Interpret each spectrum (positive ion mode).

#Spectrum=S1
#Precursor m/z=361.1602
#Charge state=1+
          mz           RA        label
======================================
     84.0814         0.03    C5H10N+
     86.0970         0.06    C5H12N+
    129.1023         0.12  C6H13N2O+
    130.0500         0.05   C5H8NO3+
    147.0763         0.08 C5H11N2O3+
    199.1077         0.02 C9H15N2O3+
    241.1178         0.04
    244.1049         0.04
    248.1235         0.02
    258.1224         0.04 C11H18N2O5+•
    302.1476         0.06 C13H22N2O6+•
    317.1341         0.21 C13H21N2O7+
    346.1377         0.02 C14H22N2O8+•
    361.1596         1.00 C15H25N2O8+ (precursor)
//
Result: Ion C15H25N2O8+, likely [M+H]+ of C15H24N2O8; structure open. (p = 0.91). Elutes at 50 s.
Possible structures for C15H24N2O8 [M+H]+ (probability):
  13% COC1=C(NC(C(=O)O)C(C)O)CC(O)(CO)CC1=NC=C(O)CO (in silico)
  5% COC1=C(NCC(C)=O)CC(O)(CO)C(O)C1=NC(C(=O)O)C(C)O
  82% not listed

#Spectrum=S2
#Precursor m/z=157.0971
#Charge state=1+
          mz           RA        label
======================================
     83.0497         0.01
     84.0450         0.01
     97.0291         0.01
     97.0764         0.22    C5H9N2+
     98.0604         0.01
     98.0968         0.01
    102.0553         0.01
    111.0443         0.01
    114.0552         0.04   C5H8NO2+
    116.0708         0.36  C5H10NO2+
    125.0706         0.01
    139.0866         0.01
    140.1069         0.01
    157.0971         1.00 C7H13N2O2+ (precursor)
//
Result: The ion is C7H13N2O2+. (p = 0.98). Elutes at 54 s.

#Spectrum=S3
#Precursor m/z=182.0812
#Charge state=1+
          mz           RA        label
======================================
     91.0547         0.10      C7H7+
     95.0496         0.05     C6H7O+
    112.9670         0.03
    119.0493         0.24     C8H7O+
    123.0442         0.39    C7H7O2+
    136.0757         1.00   C8H10NO+
    147.0439         0.19    C9H7O2+
    164.0701         0.03
    164.1068         0.02
    165.0545         0.38    C9H9O3+
    182.0808         0.06 C9H12NO3+ (precursor)
//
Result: Tyrosine, C9H11NO3, [M+H]+, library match (level 2). SMILES NC(Cc1ccc(O)cc1)C(=O)O. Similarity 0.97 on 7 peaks. Elutes at 56 s.

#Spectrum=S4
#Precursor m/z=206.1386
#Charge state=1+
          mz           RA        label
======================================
     75.0447         0.14    C3H7O2+
     85.0655         0.04     C5H9O+
     87.0444         0.06    C4H7O2+
     88.0762         0.05   C4H10NO+
     98.0603         0.07    C5H8NO+
     99.0445         0.05    C5H7O2+
    112.0759         0.11   C6H10NO+
    113.0598         0.12    C6H9O2+
    114.0553         0.06
    118.0864         0.49  C5H12NO2+
    147.0651         0.09   C6H11O4+
    156.0652         0.06
    174.1123         0.14  C8H16NO3+
    206.1384         1.00 C9H20NO4+ (precursor)
//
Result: The ion is C9H20NO4+. (p = 0.99). Elutes at 57 s.

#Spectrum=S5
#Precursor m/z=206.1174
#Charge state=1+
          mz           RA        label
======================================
     75.0446         0.04    C3H7O2+
     87.0445         0.02    C4H7O2+
     98.0605         0.02    C5H8NO+
     99.0444         0.02    C5H7O2+
    112.0760         0.03   C6H10NO+
    113.0601         0.04    C6H9O2+
    114.0552         0.04   C5H8NO2+
    118.0864         0.35  C5H12NO2+
    147.0652         0.02
    156.0655         0.05
    160.1116         0.02   C11H14N+
    174.1124         0.05
    188.1073         0.03  C12H14NO+
    206.1178         1.00 C12H16NO2+ (precursor)
//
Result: The ion is C12H16NO2+. (p = 0.97). Elutes at 59 s.

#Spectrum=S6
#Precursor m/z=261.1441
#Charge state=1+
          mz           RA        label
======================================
     84.0449         0.07    C4H6NO+
     84.0814         0.12    C5H10N+
     85.0847         0.07
     86.0970         1.00    C5H12N+
    130.0497         0.09   C5H8NO3+
    139.0867         0.07  C7H11N2O+
    140.0707         0.08  C7H10NO2+
    148.0604         0.28  C5H10NO4+
    152.0706         0.08  C8H10NO2+
    162.0757         0.09  C6H12NO4+
    172.0427         0.08
    201.1260         0.08
    219.1338         0.31 C9H19N2O4+
    243.1358         0.12
//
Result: Ion C11H21N2O5+, likely [M+H]+ of C11H20N2O5; structure open. (p = 0.95). Elutes at 60 s.

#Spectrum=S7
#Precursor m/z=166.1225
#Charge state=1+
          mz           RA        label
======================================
     91.0547         0.02
     93.0703         0.04      C7H9+
    120.0810         0.04
    121.0650         1.00     C8H9O+
    134.0600         0.02
    148.0756         0.06
    166.1225         0.37 C10H16NO+ (precursor)
//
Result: The ion is C10H16NO+. (p = 1.00). Elutes at 61 s.

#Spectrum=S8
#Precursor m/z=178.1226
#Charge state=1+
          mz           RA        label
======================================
     85.0289         0.02
     87.0445         0.01
     91.0546         0.02      C7H7+
    113.9640         0.02
    114.0914         0.01   C6H12NO+
    119.0493         0.06     C8H7O+
    121.0888         0.02   C8H11N+•
    136.0613         0.01
    136.0761         0.02   C8H10NO+
    146.0711         0.01
    150.0910         0.01   C9H12NO+
    160.0753         0.02
    160.1118         0.04   C11H14N+
    178.1224         1.00 C11H16NO+ (precursor)
//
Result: The ion is C11H16NO+. (p = 0.99). Elutes at 66 s.

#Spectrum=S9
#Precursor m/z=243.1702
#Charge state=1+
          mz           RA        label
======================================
     95.0861         0.05     C7H11+
     96.0813         0.16    C6H10N+
    112.0760         0.08   C6H10NO+
    112.1124         0.13    C7H14N+
    114.1280         0.13    C7H16N+
    152.1071         0.11   C9H14NO+
    169.1333         0.15  C9H17N2O+
    181.1336         0.43 C10H17N2O+
    197.1648         0.24 C11H21N2O+
    201.1229         0.05
    208.1332         0.04 C12H18NO2+
    225.1248         0.05
    225.1594         0.17 C12H21N2O2+
    243.1699         1.00 C12H23N2O3+ (precursor)
//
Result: The ion is C12H23N2O3+. (p = 0.98). Elutes at 73 s.

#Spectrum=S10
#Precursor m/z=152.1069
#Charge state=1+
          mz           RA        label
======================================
     82.0656         0.03
    107.0859         0.08     C8H11+
    110.0603         0.06    C6H8NO+
    110.0968         0.03
    121.0650         0.04     C8H9O+
    124.0766         0.02
    124.1122         1.00    C8H14N+
    129.0203         0.04
    134.0601         0.04
    134.0965         0.04    C9H12N+
    152.1070         0.62 C9H14NO+ (precursor)
//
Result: The ion is C9H14NO+. (p = 0.99). Elutes at 75 s.

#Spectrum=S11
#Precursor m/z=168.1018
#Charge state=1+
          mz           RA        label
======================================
     84.9602         0.18
     85.9635         0.04
    102.9705         0.04
    108.0811         0.05    C7H10N+
    109.0652         0.04
    120.9810         0.02
    123.0804         0.02
    124.0759         0.04
    125.0836         0.03
    126.0551         0.08   C6H8NO2+
    126.0915         1.00   C7H12NO+
    150.0914         0.15   C9H12NO+
    151.0754         0.07   C9H11O2+
    168.1016         0.38 C9H14NO2+ (precursor)
//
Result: Ion C9H14NO2+, likely [M+H]+ of C9H13NO2; structure open. (p = 0.83). Elutes at 75 s.

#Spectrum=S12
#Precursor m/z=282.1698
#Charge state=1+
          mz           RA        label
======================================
     83.0498         0.02     C5H7O+
     84.0812         0.03    C5H10N+
     88.1125         0.03    C5H14N+
    120.0812         0.09    C8H10N+
    121.0839         0.05
    136.0617         0.06  C4H10NO4+
    223.1077         0.02
    236.0499         0.03
    237.1235         0.05
    254.0600         0.02
    264.1328         0.03
    264.1611         0.03 C15H22NO3+
    265.1181         0.03
    282.1706         1.00 C15H24NO4+ (precursor)
//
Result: The ion is C15H24NO4+. (p = 0.96). Elutes at 79 s.

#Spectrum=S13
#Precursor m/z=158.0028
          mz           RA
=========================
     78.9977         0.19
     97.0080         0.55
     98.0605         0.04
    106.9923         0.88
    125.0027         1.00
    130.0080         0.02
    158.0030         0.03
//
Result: Unknown. Elutes at 85 s.

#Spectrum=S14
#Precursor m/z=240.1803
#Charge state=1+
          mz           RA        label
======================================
     89.0602         0.49    C4H9O2+
     99.0446         0.02
    107.0704         0.05   C4H11O3+
    133.0859         0.34
    142.0865         0.03
    151.0969         0.05   C6H15O4+
    159.0652         0.02
    177.1122         0.07   C8H17O4+
    180.1387         0.03
    194.1541         0.02
    195.1228         1.00   C8H19O5+
    222.1130         0.03
    222.1476         0.06
    223.1083         0.04
//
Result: Ion C10H26NO5+, likely [M+NH4]+ of C10H22O5; structure open. (p = 0.93). Elutes at 112 s.
Possible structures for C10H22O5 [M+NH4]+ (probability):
  43% 3,6,9,12-Tetraoxatetradecan-1-ol, CCOCCOCCOCCOCCO
  57% not listed

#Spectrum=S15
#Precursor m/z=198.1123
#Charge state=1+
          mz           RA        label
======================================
    120.0445         0.05    C7H6NO+
    122.0602         0.05    C7H8NO+
    123.0680         0.06
    134.0601         0.02
    151.0627         0.16  C8H9NO2+•
    166.0862         1.00  C9H12NO2+
    174.9851         0.05
    180.1030         0.02
    198.1108         0.09 C10H16NO3+ (precursor)
//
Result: Ion C10H16NO3+, likely [M+H]+ of C10H15NO3; structure open. (p = 0.98). Elutes at 116 s.

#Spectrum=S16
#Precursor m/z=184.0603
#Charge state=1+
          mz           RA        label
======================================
    106.0290         0.11    C6H4NO+
    110.0603         0.04    C6H8NO+
    113.9635         0.03
    124.0395         0.06   C6H6NO2+
    124.0760         0.08
    125.0791         0.06
    138.0910         0.03
    139.0390         0.04    C7H7O3+
    142.0499         0.82   C6H8NO3+
    142.0859         0.04
    152.0706         0.08
    166.0856         0.07
    170.0447         1.00   C7H8NO4+
    184.0604         0.27 C8H10NO4+ (precursor)
//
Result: Ion C8H10NO4+, likely [M+H]+ of C8H9NO4; structure open. (p = 0.97). Elutes at 119 s.
Possible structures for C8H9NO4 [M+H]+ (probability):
  16% methyl 5-(dihydroxymethyl)pyridine-2-carboxylate, COC(=O)c1ccc(C(O)O)cn1
  84% not listed

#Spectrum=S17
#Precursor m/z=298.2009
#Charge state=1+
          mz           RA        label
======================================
     80.0500         0.09     C5H6N+
     83.0860         0.07     C6H11+
     95.0861         0.07     C7H11+
    126.0551         0.32   C6H8NO2+
    137.0962         0.13    C9H13O+
    164.1072         0.07  C10H14NO+
    168.1016         0.32  C9H14NO2+
    186.1124         0.54  C9H16NO3+
    193.1586         0.07   C13H21O+
    253.1184         0.08
    264.1236         0.12
    280.1898         0.41
    281.1129         0.10
    298.2015         1.00 C16H28NO4+ (precursor)
//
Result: The ion is C16H28NO4+. (p = 1.00). Elutes at 121 s.

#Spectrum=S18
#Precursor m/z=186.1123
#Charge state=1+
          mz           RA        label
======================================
     84.9603         0.10
     85.0653         0.13     C5H9O+
     93.0703         0.08      C7H9+
     98.0605         0.04    C5H8NO+
    109.0650         0.05     C7H9O+
    111.0807         0.66    C7H11O+
    113.0599         0.11    C6H9O2+
    126.0550         0.13   C6H8NO2+
    126.0914         0.14   C7H12NO+
    137.0597         0.22    C8H9O2+
    144.0658         0.06  C6H10NO3+
    155.0702         0.13   C8H11O3+
    168.1018         1.00  C9H14NO2+
    186.1124         0.89 C9H16NO3+ (precursor)
//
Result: The ion is C9H16NO3+. (p = 1.00). Elutes at 135 s.

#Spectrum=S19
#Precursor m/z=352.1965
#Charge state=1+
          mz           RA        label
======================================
     83.0497         0.11     C5H7O+
     85.0289         0.36    C4H5O2+
     88.0762         0.12   C4H10NO+
     97.0651         0.26     C6H9O+
    113.0598         0.09    C6H9O2+
    120.0809         0.23    C8H10N+
    125.0599         0.09    C7H9O2+
    136.0757         0.12   C8H10NO+
    143.0701         0.19   C7H11O3+
    160.0970         0.24  C7H14NO3+
    174.1124         1.00  C8H16NO3+
    192.1232         0.10  C8H18NO4+
    334.1384         0.09
    335.1198         0.10
//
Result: Tentative composition C15H30NO8+. (p = 0.90). Elutes at 139 s.

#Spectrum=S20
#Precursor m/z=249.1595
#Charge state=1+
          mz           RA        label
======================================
    120.0810         0.04    C8H10N+
    138.0917         0.03
    176.1067         0.03
    186.1276         0.03
    188.1435         0.04
    202.1230         0.02
    203.1196         0.03
    203.1545         0.02
    205.1332         0.03
    214.1225         0.09  C14H16NO+
    231.1162         0.11
    231.1493         1.00 C14H19N2O+
    249.1596         0.75 C14H21N2O2+ (precursor)
//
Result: Ion C14H21N2O2+, likely [M+H]+ of C14H20N2O2; structure open. (p = 0.73). Elutes at 143 s.

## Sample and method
Source given for the study: environmental samples
Instrument: Q Exactive
Preparation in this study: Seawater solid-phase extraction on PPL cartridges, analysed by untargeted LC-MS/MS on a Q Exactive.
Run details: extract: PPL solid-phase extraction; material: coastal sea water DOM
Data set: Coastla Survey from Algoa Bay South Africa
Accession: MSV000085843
